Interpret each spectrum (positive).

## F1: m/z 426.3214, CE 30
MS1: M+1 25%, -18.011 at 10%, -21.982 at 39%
over 50%: 355.2632 [C24H35O2+], 373.2737 [C24H37O3+] | 10 to 50%: 337.2525 [C24H33O+] | up to 10%: 86.0969, 107.9666, 114.0666, 116.0700, 121.1012 [C9H13+], 133.1012 [C10H13+], 145.1012 [C11H13+], 147.1174 [C11H15+], 159.1174 [C12H15+], 161.1330 [C12H17+], 247.1697, 329.2299, 360.3269
Best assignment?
Ion formula C24H44NO5+; adduct and structure open. Eluted at 839 s.

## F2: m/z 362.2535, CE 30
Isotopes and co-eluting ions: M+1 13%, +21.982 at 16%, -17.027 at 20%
over 50%: 309.2062 [C18H29O4+] | 10 to 50%: 121.1014 [C9H13+], 291.1959 [C18H27O3+] | up to 10%: 81.0703 [C6H9+], 93.0700 [C7H9+], 97.1011 [C7H13+], 105.0168, 125.0957 [C8H13O+], 171.1015 [C9H15O3+], 217.0159, 273.1856 [C18H25O2+]
Annotation?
Ion formula C18H36NO6+; adduct and structure open. Eluted at 837 s.

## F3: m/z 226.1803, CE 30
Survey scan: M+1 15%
over 50%: 226.1803 [precursor] | 10 to 50%: 180.1749 [C12H22N+], 208.1698 [C13H22NO+] | up to 10%: 55.0545, 57.0699, 67.0546, 69.0698, 70.0441, 81.0703 [C6H9+], 83.0861 [C6H11+], 93.0701, 95.0856 [C7H11+], 107.0852, 110.0967, 111.0804, 138.0913 [C8H12NO+], 163.1480 [C12H19+], 165.1276, 173.1327, 181.1579, 198.1857 [C12H24NO+], 199.8418
Annotation?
Ion formula C13H24NO2+; adduct and structure open. Eluted at 835 s.

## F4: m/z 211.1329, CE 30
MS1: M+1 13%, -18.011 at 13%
over 50%: 211.1328 [precursor] | 10 to 50%: 123.0806 [C8H11O+], 153.0910 [C9H13O2+] | up to 10%: 67.0544 [C5H7+], 71.0491 [C4H7O+], 81.0706 [C6H9+], 95.0857 [C7H11+], 97.0648 [C6H9O+], 99.0446 [C5H7O2+], 109.1011 [C8H13+], 111.0440 [C6H7O2+], 113.0595 [C6H9O2+], 121.1016 [C9H13+], 125.0962 [C8H13O+], 127.0755 [C7H11O2+], 141.0915 [C8H13O2+], 151.1122 [C10H15O+], 165.1276 [C11H17O+], 169.0765, 193.0767, 193.1221 [C12H17O2+], 193.1591
Best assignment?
Ion formula C12H19O3+; adduct and structure open. Eluted at 847 s.

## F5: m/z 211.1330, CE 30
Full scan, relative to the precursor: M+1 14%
over 50%: 123.0805 [C8H11O+], 211.1327 [precursor] | 10 to 50%: 151.1120 [C10H15O+], 153.0910 [C9H13O2+], 193.1227 [C12H17O2+] | up to 10%: 67.0542 [C5H7+], 71.0491 [C4H7O+], 81.0702 [C6H9+], 95.0857 [C7H11+], 97.0648 [C6H9O+], 107.0851 [C8H11+], 109.1012 [C8H13+], 111.0440 [C6H7O2+], 113.0595 [C6H9O2+], 119.0854 [C9H11+], 123.1163 [C9H15+], 125.0960 [C8H13O+], 133.1013 [C10H13+], 141.0910 [C8H13O2+], 165.1274 [C11H17O+], 169.1219 [C10H17O2+], 193.1585
What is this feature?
Ion formula C12H19O3+; adduct and structure open. Eluted at 838 s.

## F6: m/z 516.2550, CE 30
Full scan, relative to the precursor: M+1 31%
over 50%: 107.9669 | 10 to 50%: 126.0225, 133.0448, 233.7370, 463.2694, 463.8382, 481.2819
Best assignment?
No confident match or formula. Eluted at 840 s.

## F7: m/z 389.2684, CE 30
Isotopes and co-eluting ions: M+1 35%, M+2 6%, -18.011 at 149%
over 50%: 353.2477 [C24H33O2+], 371.2595 [C24H35O3+] | 10 to 50%: 335.2358 | up to 10%: 85.1178, 95.0857 [C7H11+], 107.0860 [C8H11+], 159.1168 [C12H15+], 197.1328 [C15H17+], 212.9245, 253.1943
What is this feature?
Ion formula C24H37O4+; adduct and structure open. Eluted at 828 s.

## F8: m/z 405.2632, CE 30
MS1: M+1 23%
over 50%: 369.2428 [C24H33O3+], 405.2648 [precursor] | 10 to 50%: 97.0648 [C6H9O+], 209.1318 [C16H17+], 268.1832 [C19H24O+•], 333.2205 [C24H29O+], 351.2314 [C24H31O2+], 387.2521 [C24H35O4+] | up to 10%: 119.0863 [C9H11+], 133.1004 [C10H13+], 159.1162 [C12H15+], 227.1430 [C16H19O+], 241.1581 [C17H21O+], 311.2043
Identity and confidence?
Ion formula C24H37O5+; adduct and structure open. Eluted at 831 s.

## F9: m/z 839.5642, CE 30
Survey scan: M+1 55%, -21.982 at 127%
over 50%: 431.2772 [C24H40NaO5+]
Which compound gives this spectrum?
Ion formula C48H80NaO10+; adduct and structure open. Another ion of the same compound would help confirm this. Eluted at 838 s.

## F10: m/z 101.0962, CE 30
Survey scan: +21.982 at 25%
over 50%: 55.0546 [C4H7+], 83.0861 [C6H11+] | 10 to 50%: 56.9651, 57.0704 [C4H9+], 59.0494 [C3H7O+], 70.0127, 101.0961 [precursor]
What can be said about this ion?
Ion C6H13O+, likely [M+H]+ of C6H12O; structure open. Eluted at 851 s.
Candidates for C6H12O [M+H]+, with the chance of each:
- 0.34 Methyl isobutyl ketone, CC(=O)CC(C)C
- 0.03 3-Hexen-1-ol, CCC=CCCO
- 0.03 Ethyl isopropyl ketone, CCC(=O)C(C)C
- 0.60 none of these

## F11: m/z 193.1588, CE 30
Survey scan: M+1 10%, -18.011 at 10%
over 50%: 193.1590 [precursor] | 10 to 50%: 137.0963 [C9H13O+], 175.1478 [C13H19+] | up to 10%: 95.0857 [C7H11+], 107.9596, 109.1011 [C8H13+], 119.0856 [C9H11+], 123.0807 [C8H11O+], 133.1013 [C10H13+], 135.1168 [C10H15+], 147.1167 [C11H15+], 151.1121 [C10H15O+], 170.9729, 175.1118
Identity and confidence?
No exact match. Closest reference: Cashmeran, CC1C(C)(C)C2=C(C(=O)CCC2)C1(C)C ([M+H]+ 207.1743), shifted by -14.0157 (-CH2). Formula C13H20O, [M+H]+. Most simply one CH2 fewer (demethylated form or lower homolog), position undetermined. Treat the relationship as a lead only. Eluted at 835 s.

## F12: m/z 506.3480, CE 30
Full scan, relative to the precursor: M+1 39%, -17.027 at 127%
over 50%: 149.1327 [C11H17+], 175.1483 [C13H19+] | 10 to 50%: 81.0704 [C6H9+], 133.1014 [C10H13+], 145.1015 [C11H13+], 159.1169 [C12H15+], 161.1323 [C12H17+], 173.1326 [C13H17+], 185.1323 [C14H17+], 187.1481 [C14H19+], 191.1430 [C13H19O+], 193.1590 [C13H21O+], 219.1376 [C14H19O2+], 407.2937 [C28H39O2+], 425.3039, 427.2856 [C27H39O4+], 435.2899 [C29H39O3+], 443.3135, 453.3001 [C29H41O4+], 470.2986, 471.3083, 489.3214 [C29H45O6+]
Which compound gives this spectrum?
Ion C29H48NO6+, likely [M+NH4]+ of C29H44O6; structure open. Eluted at 842 s.

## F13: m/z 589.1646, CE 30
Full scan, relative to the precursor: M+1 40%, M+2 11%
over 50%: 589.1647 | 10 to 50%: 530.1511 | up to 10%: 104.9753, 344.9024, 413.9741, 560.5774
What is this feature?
Not annotated. Eluted at 836 s.

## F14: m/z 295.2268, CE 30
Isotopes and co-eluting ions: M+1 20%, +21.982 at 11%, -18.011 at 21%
over 50%: 277.2163 [C18H29O2+] | 10 to 50%: 55.0545 [C4H7+], 67.0544 [C5H7+], 69.0701 [C5H9+], 71.0855 [C5H11+], 81.0704 [C6H9+], 83.0859 [C6H11+], 93.0703 [C7H9+], 95.0858 [C7H11+], 97.1013 [C7H13+], 99.0808 [C6H11O+], 107.0857 [C8H11+], 109.1013 [C8H13+], 121.1015 [C9H13+], 125.0963 [C8H13O+], 135.1174 [C10H15+], 151.1121 [C10H15O+], 161.1329 [C12H17+], 179.1432 [C12H19O+], 189.1121, 259.2052 [C18H27O+], 295.2261 [precursor]
Best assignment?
Ion formula C18H31O3+; adduct and structure open. Eluted at 835 s.

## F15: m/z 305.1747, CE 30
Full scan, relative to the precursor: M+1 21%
over 50%: 151.0755 [C9H11O2+] | 10 to 50%: 163.0754 [C10H11O2+], 177.0913 [C11H13O2+], 189.0911 [C12H13O2+], 191.1065 [C12H15O2+], 269.1534 [C18H21O2+], 287.1643 [C18H23O3+], 305.1748 [precursor] | up to 10%: 55.0545 [C4H7+], 69.0699, 81.0703, 95.0856 [C7H11+], 97.1013 [C7H13+], 109.1006 [C8H13+], 125.0958 [C8H13O+], 135.0807 [C9H11O+], 149.0961 [C10H13O+], 175.0755 [C11H11O2+], 203.1064, 259.1354, 259.1689 [C17H23O2+], 277.1439 [C16H21O4+]
What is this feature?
Ion formula C18H25O4+; adduct and structure open. Eluted at 841 s.

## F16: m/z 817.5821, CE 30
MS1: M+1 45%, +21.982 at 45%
over 50%: 355.2633 [C24H35O2+], 373.2741 [C24H37O3+] | 10 to 50%: 159.1169 [C12H15+], 209.0710, 337.2538 [C24H33O+] | up to 10%: 319.2419 [C24H31+]
Annotation?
Ion formula C48H81O10+; adduct and structure open. Likely class: Steroids and steroid derivatives. Eluted at 846 s.
Candidates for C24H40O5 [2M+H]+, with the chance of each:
- 0.30 cholic acid, CC(CCC(=O)O)C1CCC2C3C(O)CC4CC(O)CCC4(C)C3CC(O)C12C
- 0.70 none of these

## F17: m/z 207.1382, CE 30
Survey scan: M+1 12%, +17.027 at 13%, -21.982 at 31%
over 50%: 71.0491 [C4H7O+], 81.0703 [C6H9+], 107.0852 [C8H11+], 131.0852 [C10H11+], 137.0961 [C9H13O+], 147.1166 [C11H15+], 149.0962 [C10H13O+], 207.1373 [precursor] | 10 to 50%: 55.8993, 73.0279 [C3H5O2+], 85.0285 [C4H5O2+], 95.0854 [C7H11+], 100.1243, 105.0698 [C8H9+], 109.0645 [C7H9O+], 119.0854 [C9H11+], 123.0806 [C8H11O+], 140.8299, 145.1012 [C11H13+], 161.0974, 189.1273 [C13H17O+], 193.0298
What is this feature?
Ion formula C13H19O2+; adduct and structure open. Eluted at 828 s.

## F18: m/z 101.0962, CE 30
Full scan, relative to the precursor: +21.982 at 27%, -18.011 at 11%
over 50%: 55.0546 [C4H7+], 83.0861 [C6H11+] | 10 to 50%: 56.9649, 59.0493 [C3H7O+], 79.0183, 85.9299, 101.0962 [precursor]
Best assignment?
Ion C6H13O+, likely [M+H]+ of C6H12O; structure open. Eluted at 840 s.

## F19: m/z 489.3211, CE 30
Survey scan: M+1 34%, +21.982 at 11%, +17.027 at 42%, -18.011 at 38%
over 50%: 119.0855 [C9H11+], 145.1019 [C11H13+], 245.1534 [C16H21O2+], 453.2992 [C29H41O4+], 471.3096 [C29H43O5+] | 10 to 50%: 95.0857 [C7H11+], 107.0866 [C8H11+], 121.1009 [C9H13+], 133.1007 [C10H13+], 147.1170 [C11H15+], 159.1171 [C12H15+], 161.1340, 173.1333 [C13H17+], 175.1481 [C13H19+], 185.1332 [C14H17+], 187.1473 [C14H19+], 199.1479 [C15H19+], 201.1639 [C15H21+], 207.1381 [C13H19O2+], 389.2862, 407.2933, 435.2882
Annotation?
Ion formula C29H45O6+; adduct and structure open. Eluted at 839 s.
Candidates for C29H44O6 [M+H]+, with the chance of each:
- 0.13 CC1(C)CCC2(C(=O)O)CCC3=C(CCC4C3(C)CCC3C4(C)CC(O)C(O)C3(C)C(=O)O)C2C1
- 0.87 none of these

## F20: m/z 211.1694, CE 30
over 50%: 123.0804 [C8H11O+], 153.0909 [C9H13O2+], 193.1589 [C13H21O+] | 10 to 50%: 111.0441 [C6H7O2+], 125.0961 [C8H13O+], 137.0960 [C9H13O+], 151.1120 [C10H15O+], 165.1273 [C11H17O+], 193.1233 | up to 10%: 57.0701 [C4H9+], 69.0701 [C5H9+], 71.0491 [C4H7O+], 81.0703 [C6H9+], 95.0856 [C7H11+], 107.0854 [C8H11+], 109.1010 [C8H13+], 113.0594 [C6H9O2+], 123.1162 [C9H15+], 127.0748 [C7H11O2+], 141.0914 [C8H13O2+], 147.1173 [C11H15+], 175.1484 [C13H19+]
Best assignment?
Ion formula C13H23O2+; adduct and structure open. Eluted at 828 s.

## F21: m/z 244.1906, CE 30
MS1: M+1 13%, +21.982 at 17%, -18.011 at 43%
over 50%: 226.1801 [C13H24NO2+] | 10 to 50%: 180.1750 [C12H22N+] | up to 10%: 81.0701 [C6H9+], 83.0863 [C6H11+], 93.0704, 95.0858 [C7H11+], 97.1017, 121.1012, 163.1490 [C12H19+], 181.1604, 208.1703 [C13H22NO+], 209.1553, 210.0471
Which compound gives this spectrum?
Ion C13H26NO3+, likely [M+H]+ of C13H25NO3; structure open. Likely class: Fatty Acyls. Eluted at 831 s.
Candidates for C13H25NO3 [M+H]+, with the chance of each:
- 0.21 13-amino-13-oxotridecanoic acid, NC(=O)CCCCCCCCCCCC(=O)O (in silico)
- 0.79 none of these

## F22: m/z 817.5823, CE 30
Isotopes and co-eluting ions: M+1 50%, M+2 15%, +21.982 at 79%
over 50%: 355.2633 [C24H35O2+], 373.2739 [C24H37O3+] | 10 to 50%: 337.2528 [C24H33O+] | up to 10%: 81.0703 [C6H9+], 109.1010, 133.1011, 145.1016, 147.1173, 159.1169 [C12H15+], 161.1332 [C12H17+], 173.1333, 193.1225, 213.1640, 255.2107, 313.2164, 319.2429, 343.2647, 391.2834
What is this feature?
Ion formula C48H81O10+; adduct and structure open. Likely class: Steroids and steroid derivatives. Eluted at 838 s.
Candidates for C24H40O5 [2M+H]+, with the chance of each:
- 0.30 Muricholic acid, CC(CCC(=O)O)C1CCC2C3C(O)C(O)C4CC(O)CCC4(C)C3CCC12C
- 0.03 3a,4b,7a-trihydroxy-5b-cholanoic acid, CC(CCC(=O)O)C1CCC2C3C(O)CC4C(O)C(O)CCC4(C)C3CCC12C
- 0.67 none of these

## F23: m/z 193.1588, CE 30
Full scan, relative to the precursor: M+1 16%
over 50%: 135.1169 [C10H15+], 193.1588 [precursor] | 10 to 50%: 93.0703 [C7H9+], 107.0855 [C8H11+], 107.9669, 109.1010 [C8H13+], 119.0853 [C9H11+], 133.1013 [C10H13+], 137.0962 [C9H13O+], 175.1483 [C13H19+] | up to 10%: 69.0698 [C5H9+], 81.0702 [C6H9+], 91.0544 [C7H7+], 95.0856 [C7H11+], 105.0698 [C8H9+], 109.0649 [C7H9O+], 121.1013 [C9H13+], 123.0799 [C8H11O+], 123.1170 [C9H15+], 147.1170 [C11H15+], 151.1116 [C10H15O+]
Identity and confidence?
Ion formula C13H21O+; adduct and structure open. Eluted at 841 s.

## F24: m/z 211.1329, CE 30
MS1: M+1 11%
over 50%: 211.1328 [precursor] | 10 to 50%: 123.0804 [C8H11O+], 153.0913 [C9H13O2+] | up to 10%: 69.0698 [C5H9+], 71.0494 [C4H7O+], 81.0337, 81.0702 [C6H9+], 95.0856 [C7H11+], 107.8692, 109.1008 [C8H13+], 111.0442 [C6H7O2+], 111.0805 [C7H11O+], 123.1170, 125.0961 [C8H13O+], 127.0751 [C7H11O2+], 137.0965 [C9H13O+], 141.0913 [C8H13O2+], 151.1120 [C10H15O+], 165.1275 [C11H17O+], 175.1485, 193.1230 [C12H17O2+], 193.1597
Identity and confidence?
Ion formula C12H19O3+; adduct and structure open. Eluted at 833 s.

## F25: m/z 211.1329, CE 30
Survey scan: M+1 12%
over 50%: 211.1329 [precursor] | 10 to 50%: 111.0440 [C6H7O2+], 123.0805 [C8H11O+], 153.0912 [C9H13O2+] | up to 10%: 69.0698 [C5H9+], 71.0491 [C4H7O+], 81.0699 [C6H9+], 85.0302, 95.0855 [C7H11+], 107.0851 [C8H11+], 108.8858, 113.0595 [C6H9O2+], 123.1171 [C9H15+], 125.0959 [C8H13O+], 139.0760 [C8H11O2+], 141.0912 [C8H13O2+], 151.1116 [C10H15O+], 165.1272 [C11H17O+], 193.1225 [C12H17O2+], 193.1592
Which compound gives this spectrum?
Ion formula C12H19O3+; adduct and structure open. Eluted at 842 s.

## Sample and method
MS platform: Thermo Q Exactive Orbitrap
Preparation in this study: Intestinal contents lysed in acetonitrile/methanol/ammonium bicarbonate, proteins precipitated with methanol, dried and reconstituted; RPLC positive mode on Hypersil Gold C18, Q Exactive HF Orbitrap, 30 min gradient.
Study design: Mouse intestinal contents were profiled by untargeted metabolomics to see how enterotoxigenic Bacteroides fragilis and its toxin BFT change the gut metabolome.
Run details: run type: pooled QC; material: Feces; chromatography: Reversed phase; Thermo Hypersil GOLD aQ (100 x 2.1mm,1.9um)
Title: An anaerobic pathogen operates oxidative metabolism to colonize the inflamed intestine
